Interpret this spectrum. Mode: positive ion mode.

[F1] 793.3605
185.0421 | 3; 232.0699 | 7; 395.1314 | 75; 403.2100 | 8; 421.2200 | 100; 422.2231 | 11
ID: No confident match or formula. Retention 121 s.

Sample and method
Organism or sample type: Rattus norvegicus
Acquired on: maXis
Material: feces
Method: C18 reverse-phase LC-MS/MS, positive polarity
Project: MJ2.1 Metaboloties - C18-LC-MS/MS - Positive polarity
